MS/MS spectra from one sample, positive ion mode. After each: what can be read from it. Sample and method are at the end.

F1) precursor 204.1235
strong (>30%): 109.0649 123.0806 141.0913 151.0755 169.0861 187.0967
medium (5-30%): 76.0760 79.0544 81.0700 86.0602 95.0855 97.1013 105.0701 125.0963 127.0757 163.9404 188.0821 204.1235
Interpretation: The ion is C9H18NO4+. It comes off at 108 s.

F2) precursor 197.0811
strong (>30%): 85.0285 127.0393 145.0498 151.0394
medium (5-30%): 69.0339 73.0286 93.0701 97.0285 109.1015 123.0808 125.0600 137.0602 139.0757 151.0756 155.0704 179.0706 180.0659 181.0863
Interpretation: The ion is best explained as C10H13O4+. It comes off at 103 s.

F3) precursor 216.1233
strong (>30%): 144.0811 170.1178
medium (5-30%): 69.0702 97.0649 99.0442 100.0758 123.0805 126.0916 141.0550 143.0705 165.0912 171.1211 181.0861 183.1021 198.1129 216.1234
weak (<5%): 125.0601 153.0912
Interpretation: The ion is C10H18NO4+. It comes off at 120 s.

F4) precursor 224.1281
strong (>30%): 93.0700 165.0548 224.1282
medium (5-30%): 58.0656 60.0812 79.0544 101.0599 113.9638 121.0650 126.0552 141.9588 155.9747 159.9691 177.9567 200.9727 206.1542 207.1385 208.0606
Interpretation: The ion is C12H18NO3+. It comes off at 116 s.

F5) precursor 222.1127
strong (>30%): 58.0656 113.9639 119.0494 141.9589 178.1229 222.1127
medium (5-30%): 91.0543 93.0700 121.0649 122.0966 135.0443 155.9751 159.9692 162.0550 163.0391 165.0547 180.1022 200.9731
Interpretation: The ion is C12H16NO3+. It comes off at 118 s.

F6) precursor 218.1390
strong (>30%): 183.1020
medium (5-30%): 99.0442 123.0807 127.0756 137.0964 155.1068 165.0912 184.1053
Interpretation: Likely formula C10H16O4 ([M+NH4]+, ion C10H20NO4+). It comes off at 102 s.
Structure candidates for C10H16O4 [M+NH4]+, most likely first: 0.18 6,9-dioxo-decanoic acid, CC(=O)CCC(=O)CCCCC(=O)O | 0.82 other

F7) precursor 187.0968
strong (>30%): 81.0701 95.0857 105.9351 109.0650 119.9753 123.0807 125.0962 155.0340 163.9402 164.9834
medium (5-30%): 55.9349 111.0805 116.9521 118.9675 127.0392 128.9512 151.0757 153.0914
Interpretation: The ion is C9H15O4+. It comes off at 105 s.
Structure candidates for C9H14O4 [M+H]+, most likely first: 0.06 5-(2-Methylpropyl)tetrahydro-2-oxo-3-furancarboxylic acid, CC(C)CC1CC(C(=O)O)C(=O)O1 | 0.04 CCC1(O)CC2CC(=O)OC2C1O | 0.03 7,8-dioxononanoic acid, CC(=O)C(=O)CCCCCC(=O)O | 0.87 other

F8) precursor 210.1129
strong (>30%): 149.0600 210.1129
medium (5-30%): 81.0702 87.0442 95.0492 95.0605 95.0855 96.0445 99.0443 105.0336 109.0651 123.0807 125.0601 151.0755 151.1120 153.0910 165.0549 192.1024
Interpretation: The ion is C11H16NO3+. It comes off at 102 s.

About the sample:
Organism or sample type: Homo sapiens
MS platform: Q Exactive
Study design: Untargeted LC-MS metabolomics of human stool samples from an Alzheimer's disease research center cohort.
Material: stool
Title: U19 Stanford ADRC Samples
